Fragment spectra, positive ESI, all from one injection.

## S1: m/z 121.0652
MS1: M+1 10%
strong (>30%): 93.0702 [C7H9+ (CO lost)] 103.0545 [C8H7+ (H2O lost)] 121.0652 [C8H9O+ precursor]
medium (5-30%): 91.0546 [C7H7+ (CH2O lost)] 95.0495 [C6H7O+ (C2H2 lost)] 105.0452
weak (<5%): 77.0388 [C6H5+ (C2H4O lost)]
-> Ion formula C8H9O+; adduct and structure open. Possibly formed in the source. tR 1.6 min. Energy setting: 30.

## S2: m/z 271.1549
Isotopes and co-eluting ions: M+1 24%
strong (>30%): 89.0600 [C4H9O2+] 121.0652 [C8H9O+]
medium (5-30%): 93.0702 [C7H9+] 133.0863 [C6H13O3+] 147.0809 [C10H11O+] 165.0916 [C10H13O2+] 271.1547 [C14H23O5+ precursor]
weak (<5%): 87.0445 91.0545 95.0494 [C6H7O+] 103.0545 107.0706 119.0496 119.0862 121.0441 177.1126 183.1024 209.1179 [C12H17O3+ (C2H6O2 lost)] 227.1291
-> Ion formula C14H23O5+; adduct and structure open. tR 1.6 min. Energy setting: 30.

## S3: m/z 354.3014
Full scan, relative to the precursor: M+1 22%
strong (>30%): 71.0858 [C5H11+] 85.1016 [C6H13+] 89.0600 121.0652 [C8H9O+] 122.0685 165.0916 [C10H13O2+] 166.0949 227.1286 228.1323
medium (5-30%): 72.0891 86.1048 90.0635 93.0703 [C7H9+] 133.0862 134.0892 139.0760 [C8H11O2+] 196.8326 304.1869
weak (<5%): 94.0735 121.9102 140.0788 195.0796
-> Likely formula C21H36O3 ([M+NH4]+, ion C21H40NO3+). tR 1.7 min. Energy setting: 30.

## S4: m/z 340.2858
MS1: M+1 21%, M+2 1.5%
strong (>30%): 71.0857 [C5H11+] 85.1015 [C6H13+] 121.0651 [C8H9O+] 183.1022 [C10H15O3+]
medium (5-30%): 89.0599 95.0494 [C6H7O+] 165.0914 [C10H13O2+]
weak (<5%): 83.0859 93.0701
-> Likely formula C20H34O3 ([M+NH4]+, ion C20H38NO3+). tR 1.9 min. Energy setting: 30.

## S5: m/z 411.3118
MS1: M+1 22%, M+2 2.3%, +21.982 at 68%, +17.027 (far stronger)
strong (>30%): 71.0858 [C5H11+] 85.1015 [C6H13+] 89.0600 121.0652 [C8H9O+] 133.0864 165.0916 [C10H13O2+] 271.1549 [C14H23O5+]
medium (5-30%): 93.0702 [C7H9+] 147.0811 [C10H11O+] 177.1125 183.1024 [C10H15O3+] 196.8888 209.1180 [C12H17O3+] 261.2228 [C18H29O+] 305.2479 [C20H33O2+]
weak (<5%): 83.0855 87.0442 119.0499 139.0758 227.1281 304.1922 397.9893
-> Likely formula C24H42O5 ([M+H]+, ion C24H43O5+). tR 1.9 min. Energy setting: 30.

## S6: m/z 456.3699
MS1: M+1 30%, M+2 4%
strong (>30%): 89.0597 165.0919 [C10H13O2+] 271.1551 [C14H23O5+] 456.3697 [C26H50NO5+ precursor]
medium (5-30%): 71.0857 [C5H11+] 85.1018 [C6H13+] 88.1124 93.0700 [C7H9+] 121.0654 [C8H9O+] 122.0686 133.0861 139.9836 209.1187 [C12H17O3+] 280.2178 315.1790 316.1837 410.2261 411.3138
-> Likely formula C26H46O5 ([M+NH4]+, ion C26H50NO5+). tR 1.9 min. Energy setting: 30.

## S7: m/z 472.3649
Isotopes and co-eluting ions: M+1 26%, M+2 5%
strong (>30%): 89.0600 121.0652 [C8H9O+] 133.0864 165.0916 [C10H13O2+] 315.1813 [C16H27O6+] 455.3388 [C26H47O6+ (NH3 lost)]
medium (5-30%): 71.0857 [C5H11+] 85.1015 [C6H13+] 147.0808 [C10H11O+] 177.1124 209.1182 [C12H17O3+] 227.1290 [C12H19O4+] 261.2218 305.2489
weak (<5%): 87.0443 93.0701 119.0495 135.0807 149.0965 163.1130 271.1551 349.2740
-> Likely formula C26H46O6 ([M+NH4]+, ion C26H50NO6+). Likely class: Benzene and substituted derivatives. tR 1.9 min. Energy setting: 30.
Ranked candidates for C26H46O6 [M+NH4]+: 7% CCCCCCCC(C)(C)c1ccc(OCCOCCOCCOCCOCCO)cc1 (in silico) | 6% CCCCCCCCCCc1ccc(OCCOCCOCCOCCOCCO)cc1 (in silico) | 87% something else

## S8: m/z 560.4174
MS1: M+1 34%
strong (>30%): 89.0600 121.0652 [C8H9O+] 133.0862 305.2481 [C20H33O2+] 403.2332 [C20H35O8+] 543.3916 [C30H55O8+ (NH3 lost)]
medium (5-30%): 71.0858 [C5H11+] 85.1014 [C6H13+] 87.0445 [C4H7O2+] 147.0804 [C10H11O+] 165.0916 [C10H13O2+] 177.1133 190.2063 209.1181 [C12H17O3+] 261.2231 [C18H29O+] 304.1768 [C14H26NO6+] 349.2734 353.8086 360.9819 549.9073
weak (<5%): 97.0384
-> Likely formula C30H54O8 ([M+NH4]+, ion C30H58NO8+). tR 2.0 min. Energy setting: 30.

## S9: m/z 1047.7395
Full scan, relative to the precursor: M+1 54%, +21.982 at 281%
strong (>30%): 104.1073 [C5H14NO+] 184.0740 [C5H15NO4P+] 524.3729
medium (5-30%): 86.0967 [C5H12N+] 125.0003 [C2H6O4P+] 506.3617 [C26H53NO6P+] 1047.7386 [C52H109N2O14P2+ precursor]
weak (<5%): 258.1122 341.3055 524.3086 538.3910 627.4727
-> Ion formula C52H109N2O14P2+; adduct and structure open. tR 2.2 min. Energy setting: 30.

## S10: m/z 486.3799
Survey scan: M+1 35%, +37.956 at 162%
strong (>30%): 89.0599 121.0652 [C8H9O+] 133.0862 165.0913 [C10H13O2+] 315.1813 [C16H27O6+]
medium (5-30%): 71.0859 [C5H11+] 85.1015 [C6H13+] 209.1180 [C12H17O3+] 275.2389 319.2639 469.3567
weak (<5%): 87.0442 [C4H7O2+] 94.9939 177.1129 215.0429
-> Likely formula C27H48O6 ([M+NH4]+, ion C27H52NO6+). tR 2.2 min. Energy setting: 30.

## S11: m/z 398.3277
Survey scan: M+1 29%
strong (>30%): 121.0651 [C8H9O+] 165.0915 [C10H13O2+] 227.1285 [C12H19O4+]
medium (5-30%): 71.0858 [C5H11+] 85.1015 [C6H13+] 89.0599 133.0865 139.0752 [C8H11O2+]
weak (<5%): 93.0703 99.1172 147.0809 209.1184
-> Likely formula C23H40O4 ([M+NH4]+, ion C23H44NO4+). tR 2.2 min. Energy setting: 30.

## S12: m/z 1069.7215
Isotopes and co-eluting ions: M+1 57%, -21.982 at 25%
strong (>30%): 104.1073 [C5H14NO+] 487.2810 546.3549
medium (5-30%): 86.0967 [C5H12N+] 146.9822 [C2H5NaO4P+] 341.3062 1069.7218 [C52H108N2NaO14P2+ precursor]
weak (<5%): 71.0732 443.2536 538.3871
-> Ion formula C52H108N2NaO14P2+; adduct and structure open. Likely class: Glycerophospholipids. tR 2.2 min. Energy setting: 30.

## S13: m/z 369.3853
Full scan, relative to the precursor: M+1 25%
strong (>30%): 324.3271 [C21H42NO+ (C2H7N lost)] 369.3850 [C23H49N2O+ precursor]
weak (<5%): 86.0964 200.9702 324.2826 324.3716
-> Likely formula C23H48N2O ([M+H]+, ion C23H49N2O+). tR 2.5 min. Energy setting: 30.
Ranked candidates for C23H48N2O [M+H]+: 18% Stearamidopropyl dimethylamine, CCCCCCCCCCCCCCCCCC(=O)NCCCN(C)C | 9% N-[3-(dimethylamino)propyl]-16-methylheptadecanamide, CC(C)CCCCCCCCCCCCCCC(=O)NCCCN(C)C | 73% something else

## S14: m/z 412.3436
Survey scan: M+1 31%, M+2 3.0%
strong (>30%): 121.0651 [C8H9O+] 165.0914 [C10H13O2+] 227.1286 [C12H19O4+]
medium (5-30%): 71.0858 [C5H11+] 85.1014 [C6H13+] 89.0599 99.1176 [C7H15+] 133.0868
weak (<5%): 174.8654 277.7663
-> Likely formula C24H42O4 ([M+NH4]+, ion C24H46NO4+). tR 2.6 min. Energy setting: 30.
Ranked candidates for C24H42O4 [M+NH4]+: 26% 2-[2-(2-dodecoxyethoxy)ethoxy]ethoxybenzene, CCCCCCCCCCCCOCCOCCOCCOc1ccccc1 | 74% something else

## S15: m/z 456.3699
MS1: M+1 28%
strong (>30%): 89.0600 121.0652 [C8H9O+] 271.1552 [C14H23O5+]
medium (5-30%): 71.0855 [C5H11+] 85.1012 [C6H13+] 133.0863 165.0913 [C10H13O2+] 209.1175 [C12H17O3+] 439.3426 [C26H47O5+ (NH3 lost)]
weak (<5%): 81.9157 130.1286 199.9807
-> Likely formula C26H46O5 ([M+NH4]+, ion C26H50NO5+). tR 2.6 min. Energy setting: 30.

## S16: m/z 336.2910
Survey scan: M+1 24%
strong (>30%): 306.2802 [C20H36NO+ (CH2O lost)] 336.2907 [C21H38NO2+ precursor]
medium (5-30%): 238.2536 [C16H32N+ (C5H6O2 lost)] 250.2542 [C17H32N+ (C4H6O2 lost)]
weak (<5%): 81.0704 86.0607 94.0652 95.0860 96.0450 98.0608 124.0766 152.1079 248.2388 262.2541 268.2639 288.2697 290.2856 308.2959 318.2805
-> Ion formula C21H38NO2+; adduct and structure open. tR 3.3 min. Energy setting: 30.

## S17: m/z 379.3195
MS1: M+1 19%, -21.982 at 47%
strong (>30%): 379.3199 [C22H44NaO3+ precursor]
weak (<5%): 83.0106 [C2H4NaO2+] 319.2978 [C20H40NaO+ (C2H4O2 lost)] 356.1972
-> Likely formula C22H44O3 ([M+Na]+, ion C22H44NaO3+). tR 3.3 min. Energy setting: 30.

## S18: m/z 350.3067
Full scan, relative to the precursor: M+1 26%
strong (>30%): 320.2957 [C21H38NO+ (CH2O lost)] 350.3063 [C22H40NO2+ precursor]
medium (5-30%): 133.1044 171.1207 238.2534 [C16H32N+] 250.2528 [C17H32N+]
weak (<5%): 74.9375 83.0493 83.0858 143.0887 216.8114 268.2645 319.2723 320.3390 332.2948
-> Ion formula C22H40NO2+; adduct and structure open. tR 3.4 min. Energy setting: 30.

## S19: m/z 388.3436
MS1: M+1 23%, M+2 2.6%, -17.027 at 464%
strong (>30%): 129.0550 [C6H9O3+] 147.0655 [C6H11O4+]
medium (5-30%): 71.0857 [C5H11+] 101.0600 [C5H9O2+] 111.0443 [C6H7O2+] 241.1809 259.1901
weak (<5%): 75.8897 94.8976 329.2001
-> Ion formula C22H46NO4+; adduct and structure open. Likely class: Fatty Acyls. tR 3.5 min. Energy setting: 30.

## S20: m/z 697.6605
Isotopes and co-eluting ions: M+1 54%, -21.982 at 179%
strong (>30%): 360.3246 [C22H43NNaO+]
weak (<5%): 77.0097 90.9772 197.8453 197.8650 212.2070 329.2445 357.1416 380.1067 401.6916 514.4510 684.3041
-> Ion formula C44H86N2NaO2+; adduct and structure open. This ion alone may not settle the call. tR 3.8 min. Energy setting: 30.

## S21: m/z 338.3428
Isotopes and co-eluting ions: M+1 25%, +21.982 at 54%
strong (>30%): 83.0857 [C6H11+] 97.1015 [C7H13+] 338.3427 [C22H44NO+ precursor]
medium (5-30%): 71.0858 [C5H11+] 81.0702 [C6H9+] 85.1015 [C6H13+] 95.0859 [C7H11+] 100.0758 [C5H10NO+] 107.0857 [C8H11+] 109.1014 [C8H13+] 111.0807 [C7H11O+] 111.1171 [C8H15+] 114.0917 [C6H12NO+] 121.1016 [C9H13+] 123.1170 [C9H15+] 125.0965 [C8H13O+] 128.1075 [C7H14NO+] 135.1171 [C10H15+] 149.1329 [C11H17+] 256.2640 [C16H34NO+ (C6H10 lost)] 303.3045 321.3163 [C22H41O+ (NH3 lost)]
-> Ion formula C22H44NO+; adduct and structure open. Likely class: Fatty Acyls. Possibly formed in the source. tR 3.8 min. Energy setting: 30.

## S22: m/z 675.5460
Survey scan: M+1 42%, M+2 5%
strong (>30%): 184.0740 [C5H15NO4P+]
medium (5-30%): 86.0966 [C5H12N+]
weak (<5%): 125.0005 [C2H6O4P+]
-> Likely formula C37H75N2O6P ([M+H]+, ion C37H76N2O6P+). tR 4.2 min. Energy setting: 30.

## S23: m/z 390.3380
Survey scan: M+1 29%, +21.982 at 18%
strong (>30%): 148.0762 [C9H10NO+] 166.0869 [C9H12NO2+]
medium (5-30%): 120.0810 [C8H10N+] 197.0191
weak (<5%): 71.0859 75.9222 105.0710 145.9662 310.7310
-> Likely formula C25H43NO2 ([M+H]+, ion C25H44NO2+). Likely class: Benzene and substituted derivatives. tR 4.4 min. Energy setting: 30.

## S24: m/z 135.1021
strong (>30%): 73.0648 [C4H9O+ (C2H6O2 lost)] 73.9116 89.0600 [C4H9O2+ (C2H6O lost)] 103.0809
-> Likely formula C6H14O3 ([M+H]+, ion C6H15O3+). Likely class: Organooxygen compounds. tR 4.7 min. Energy setting: 30.
Ranked candidates for C6H14O3 [M+H]+: 41% 2-(2-Ethoxyethoxy)ethanol, CCOCCOCCO | 59% something else

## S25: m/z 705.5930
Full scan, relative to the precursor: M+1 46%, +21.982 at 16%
strong (>30%): 184.0740 [C5H15NO4P+]
medium (5-30%): 86.0967 [C5H12N+]
weak (<5%): 104.1073 125.0001 705.5891 [C39H82N2O6P+ precursor]
-> Ion formula C39H82N2O6P+; adduct and structure open. Likely class: Sphingolipids. tR 5.0 min. Energy setting: 30.

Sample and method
Organism or sample type: Homo sapiens
Instrument: Thermo Q Exactive Plus Orbitrap
Sample metadata: material: jejunum lumen supernatant; time: time point 3; method: CSH, positive mode; factor: Time point 3
Study: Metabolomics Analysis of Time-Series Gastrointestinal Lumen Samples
